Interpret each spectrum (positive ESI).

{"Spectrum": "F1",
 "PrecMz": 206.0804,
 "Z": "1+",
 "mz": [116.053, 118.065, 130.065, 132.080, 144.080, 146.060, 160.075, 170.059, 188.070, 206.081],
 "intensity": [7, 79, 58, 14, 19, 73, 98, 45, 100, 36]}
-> Putatively Indolelactic acid (C11H11NO3, [M+H]+): O=C(O)C(O)Cc1c[nH]c2ccccc12. Class: Organoheterocyclic compounds / Indoles and derivatives. tR 227 s. Energy setting: 35.

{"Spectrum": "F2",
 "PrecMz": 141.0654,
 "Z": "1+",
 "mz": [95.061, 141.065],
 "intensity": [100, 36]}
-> Ion C6H9N2O2+, likely [M+H]+ of C6H8N2O2; structure open. tR 230 s. Energy setting: 35.
Chance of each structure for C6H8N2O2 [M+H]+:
Methylimidazoleacetic acid, Cn1cnc(CC(=O)O)c1 (0.26)
not listed (0.74)

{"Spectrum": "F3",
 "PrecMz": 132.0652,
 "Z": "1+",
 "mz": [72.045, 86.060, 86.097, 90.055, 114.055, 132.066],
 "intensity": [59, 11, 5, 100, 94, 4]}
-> Ion C5H10NO3+, likely [M+H]+ of C5H9NO3; structure open. Class: Carboxylic acids and derivatives. tR 233 s. Energy setting: 35.
Chance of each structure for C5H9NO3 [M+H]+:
N-Acetyl-beta-alanine, CC(=O)NCCC(=O)O (0.43)
N-acetylalanine, CC(=O)NC(C)C(=O)O (0.14)
not listed (0.43)

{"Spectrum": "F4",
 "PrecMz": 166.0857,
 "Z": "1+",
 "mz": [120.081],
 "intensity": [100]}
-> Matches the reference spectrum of Phenylalanine. Formula C9H11NO2, ion [M+H]+, structure NC(Cc1ccccc1)C(=O)O. Compound class: Organic acids and derivatives > Carboxylic acids and derivatives. tR 236 s. Energy setting: 35.

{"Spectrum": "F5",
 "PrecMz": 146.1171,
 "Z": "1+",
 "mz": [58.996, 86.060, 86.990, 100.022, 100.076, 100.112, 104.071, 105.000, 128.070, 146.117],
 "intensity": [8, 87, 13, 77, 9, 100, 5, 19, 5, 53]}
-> Composition C7H16NO2+; not identified further. Class: Carboxylic acids and derivatives. tR 237 s. Energy setting: 35.

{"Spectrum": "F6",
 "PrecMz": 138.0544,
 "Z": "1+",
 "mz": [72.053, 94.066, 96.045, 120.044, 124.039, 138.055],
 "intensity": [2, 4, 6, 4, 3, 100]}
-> Composition C7H8NO2+; not identified further. tR 240 s. Energy setting: 35.

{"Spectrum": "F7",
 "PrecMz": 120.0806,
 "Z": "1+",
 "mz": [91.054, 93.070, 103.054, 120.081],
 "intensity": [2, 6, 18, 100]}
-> Composition C8H10N+; not identified further. tR 243 s. Energy setting: 35.

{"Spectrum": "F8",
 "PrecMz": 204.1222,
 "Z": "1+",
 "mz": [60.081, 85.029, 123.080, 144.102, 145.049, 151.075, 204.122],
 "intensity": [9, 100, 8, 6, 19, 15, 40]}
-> Composition C9H18NO4+; not identified further. Class: Carboxylic acids and derivatives. tR 252 s. Energy setting: 35.

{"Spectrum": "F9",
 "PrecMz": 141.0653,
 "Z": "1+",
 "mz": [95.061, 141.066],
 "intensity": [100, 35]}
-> Ion C6H9N2O2+, likely [M+H]+ of C6H8N2O2; structure open. tR 252 s. Energy setting: 35.
Chance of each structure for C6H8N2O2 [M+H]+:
Methylimidazoleacetic acid, Cn1cnc(CC(=O)O)c1 (0.26)
not listed (0.74)

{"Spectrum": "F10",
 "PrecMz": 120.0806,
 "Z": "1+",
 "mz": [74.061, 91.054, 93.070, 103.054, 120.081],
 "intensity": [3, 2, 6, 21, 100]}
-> Composition C8H10N+; not identified further. tR 265 s. Energy setting: 35.

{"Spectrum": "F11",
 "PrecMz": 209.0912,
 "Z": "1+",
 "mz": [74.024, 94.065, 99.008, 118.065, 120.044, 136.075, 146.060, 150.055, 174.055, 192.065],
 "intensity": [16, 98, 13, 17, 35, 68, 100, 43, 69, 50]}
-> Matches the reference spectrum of Kynurenine. Formula C10H12N2O3, ion [M+H]+, structure Nc1ccccc1C(=O)CC(N)C(=O)O. Class: Organooxygen compounds. tR 268 s. Energy setting: 35.

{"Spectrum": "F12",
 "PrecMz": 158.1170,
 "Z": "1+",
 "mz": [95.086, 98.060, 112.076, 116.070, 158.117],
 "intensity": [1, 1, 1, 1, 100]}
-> Ion C8H16NO2+, likely [M+H]+ of C8H15NO2; structure open. tR 275 s. Energy setting: 35.

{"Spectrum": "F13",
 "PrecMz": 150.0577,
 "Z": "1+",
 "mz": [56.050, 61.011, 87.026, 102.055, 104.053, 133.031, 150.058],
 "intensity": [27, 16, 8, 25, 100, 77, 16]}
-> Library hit: Methionine; C5H11NO2S; [M+H]+; CSCCC(N)C(=O)O. (Organic acids and derivatives > Carboxylic acids and derivatives). tR 281 s. Energy setting: 35.

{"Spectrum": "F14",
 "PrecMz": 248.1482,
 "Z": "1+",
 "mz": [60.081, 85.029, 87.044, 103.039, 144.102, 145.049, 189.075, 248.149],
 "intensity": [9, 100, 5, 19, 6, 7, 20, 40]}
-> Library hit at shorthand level: CAR 4:0;O | C11H21NO5 | [M+H]+. Belongs to acylcarnitine. tR 288 s. Energy setting: 35.

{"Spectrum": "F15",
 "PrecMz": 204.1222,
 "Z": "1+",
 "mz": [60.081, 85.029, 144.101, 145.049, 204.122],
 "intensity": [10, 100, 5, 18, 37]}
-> Composition C9H18NO4+; not identified further. Class: Carboxylic acids and derivatives. tR 291 s. Energy setting: 35.

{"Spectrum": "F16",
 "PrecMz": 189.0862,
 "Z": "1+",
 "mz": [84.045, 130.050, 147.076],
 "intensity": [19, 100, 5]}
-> Level 2: Aceglutamide | C7H12N2O4 | [M+H]+ | CC(=O)NC(CCC(N)=O)C(=O)O. Compound class: Carboxylic acids and derivatives. tR 294 s. Energy setting: 35.

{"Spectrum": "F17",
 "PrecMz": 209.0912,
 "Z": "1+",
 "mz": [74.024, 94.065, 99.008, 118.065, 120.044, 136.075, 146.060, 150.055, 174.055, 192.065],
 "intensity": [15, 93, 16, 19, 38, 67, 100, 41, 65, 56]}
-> Kynurenine, C10H12N2O3, [M+H]+, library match (level 2). SMILES Nc1ccccc1C(=O)CC(N)C(=O)O. Compound class: Organic oxygen compounds / Organooxygen compounds. tR 294 s. Energy setting: 35.

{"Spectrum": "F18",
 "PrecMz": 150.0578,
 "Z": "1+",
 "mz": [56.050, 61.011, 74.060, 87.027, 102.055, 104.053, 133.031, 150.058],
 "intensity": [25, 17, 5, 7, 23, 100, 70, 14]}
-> Neutral formula C5H11NO2S ([M+H]+); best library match Methionine, SMILES CSCCC(N)C(=O)O. Belongs to Organic acids and derivatives > Carboxylic acids and derivatives. tR 303 s. Energy setting: 35.

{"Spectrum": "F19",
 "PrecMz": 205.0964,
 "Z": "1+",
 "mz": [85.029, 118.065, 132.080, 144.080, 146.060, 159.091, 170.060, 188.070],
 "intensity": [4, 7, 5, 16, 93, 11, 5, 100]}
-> [M+H]+, C11H12N2O2, c1(CC(N)C(=O)O)c[nH]c2ccccc12, Tryptophan [level 2] The spectrum does not separate it from O=C(O)CNCc1c[nH]c2ccccc12. Belongs to Organoheterocyclic compounds / Indoles and derivatives. tR 303 s. Energy setting: 35.

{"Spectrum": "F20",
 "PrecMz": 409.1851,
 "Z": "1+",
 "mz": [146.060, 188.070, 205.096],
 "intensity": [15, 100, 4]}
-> Composition C22H25N4O4+; not identified further. Class: Indoles and derivatives. tR 310 s. Energy setting: 35.
Chance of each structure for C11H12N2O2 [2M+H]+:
Tryptophan, NC(Cc1c[nH]c2ccccc12)C(=O)O (0.30)
not listed (0.70)

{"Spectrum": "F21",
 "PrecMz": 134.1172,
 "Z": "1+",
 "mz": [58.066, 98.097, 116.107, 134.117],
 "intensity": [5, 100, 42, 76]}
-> [M+H]+, C6H15NO2, CC(O)CNCC(C)O, Diisopropanolamine [level 2]. tR 319 s. Energy setting: 35.

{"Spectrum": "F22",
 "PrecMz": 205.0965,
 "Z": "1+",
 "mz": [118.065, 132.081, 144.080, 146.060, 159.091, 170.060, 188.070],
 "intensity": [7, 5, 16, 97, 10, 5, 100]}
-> Tryptophan, C11H12N2O2, [M+H]+, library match (level 2). SMILES NC(Cc1c[nH]c2ccccc12)C(=O)O Alternative with the same formula: O=C(O)CNCc1c[nH]c2ccccc12. Class: Indoles and derivatives. tR 325 s. Energy setting: 35.

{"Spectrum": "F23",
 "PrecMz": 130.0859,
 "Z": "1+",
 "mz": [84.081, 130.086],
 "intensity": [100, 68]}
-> Ion C6H12NO2+, likely [M+H]+ of C6H11NO2; structure open. Class: Carboxylic acids and derivatives. tR 331 s. Energy setting: 35.

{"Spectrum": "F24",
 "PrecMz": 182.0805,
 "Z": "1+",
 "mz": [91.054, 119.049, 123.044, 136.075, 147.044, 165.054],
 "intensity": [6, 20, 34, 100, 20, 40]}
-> Tyrosine, C9H11NO3, [M+H]+, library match (level 2). SMILES NC(Cc1ccc(O)cc1)C(=O)O. Class: Organic acids and derivatives / Carboxylic acids and derivatives. tR 350 s. Energy setting: 35.

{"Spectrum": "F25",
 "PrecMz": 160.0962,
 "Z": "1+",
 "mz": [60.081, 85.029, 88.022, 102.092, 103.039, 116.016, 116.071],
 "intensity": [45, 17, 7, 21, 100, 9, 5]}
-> Composition C7H14NO3+; not identified further. tR 359 s. Energy setting: 35.
Chance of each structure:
C[N+](C)(C)CC(O)C(=O)C=O as [M]+ (in silico) (0.22)
3-Dehydrocarnitine, C[N+](C)(C)CC(=O)CC(=O)O as [M+H]+ (0.03)
not listed (0.75)

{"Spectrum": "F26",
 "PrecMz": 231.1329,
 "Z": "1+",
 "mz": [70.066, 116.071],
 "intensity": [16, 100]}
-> Composition C10H19N2O4+; not identified further. Class: Carboxylic acids and derivatives. tR 359 s. Energy setting: 35.

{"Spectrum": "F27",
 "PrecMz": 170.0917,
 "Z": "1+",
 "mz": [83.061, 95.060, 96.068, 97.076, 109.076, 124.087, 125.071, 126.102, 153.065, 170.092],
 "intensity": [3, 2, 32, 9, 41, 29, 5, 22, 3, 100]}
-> [M+H]+ of 3-methylhistidine (C7H11N3O2); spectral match. Cn1cncc1CC(N)C(=O)O Could also be 1-Methyl-L-histidine (Cn1cnc(CC(N)C(=O)O)c1). Class: Organic acids and derivatives > Carboxylic acids and derivatives. tR 362 s. Energy setting: 35.

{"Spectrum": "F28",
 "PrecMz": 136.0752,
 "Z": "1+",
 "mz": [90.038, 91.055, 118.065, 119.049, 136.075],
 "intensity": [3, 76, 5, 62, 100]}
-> Composition C8H10NO+; not identified further. tR 366 s. Energy setting: 35.

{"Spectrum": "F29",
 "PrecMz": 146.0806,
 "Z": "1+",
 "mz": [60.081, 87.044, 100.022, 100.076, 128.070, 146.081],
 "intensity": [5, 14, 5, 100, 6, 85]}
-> Ion C6H12NO3+, likely [M+H]+ of C6H11NO3; structure open. Class: Carboxylic acids and derivatives. tR 369 s. Energy setting: 35.
Chance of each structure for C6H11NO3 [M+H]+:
CN1CC(O)CC1C(=O)O (0.11)
O=C(O)C1CCC(O)CN1 (0.03)
not listed (0.86)

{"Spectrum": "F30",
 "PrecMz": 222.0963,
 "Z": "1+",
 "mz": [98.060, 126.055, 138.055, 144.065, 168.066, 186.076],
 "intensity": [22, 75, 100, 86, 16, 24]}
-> C8H15NO6, seen as [M+H]+. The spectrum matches N-acetylglucosamine, CC(O)=NC1C(O)OC(CO)C(O)C1O (MSI level 2). Ambiguous: N-Acetyl-D-Mannosamine (CC(=O)NC(C=O)C(O)C(O)C(O)CO) fits too. (Organic oxygen compounds > Organooxygen compounds). tR 369 s. Energy setting: 35.

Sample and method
Organism or sample type: Mus musculus
Instrument: Thermo Q Exactive Orbitrap
Time: embryonic day 18
Genotype: Akita diabetic dam
Material: maternal serum
Health: diabetic pregnancy (hyperglycemic)
Treatment: 13C-glucose infusion of dam for 3 hours
Sample: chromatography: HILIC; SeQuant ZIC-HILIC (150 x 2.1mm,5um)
Title: Atlas of fetal metabolism during mid-to-late gestation and diabetic pregnancy!
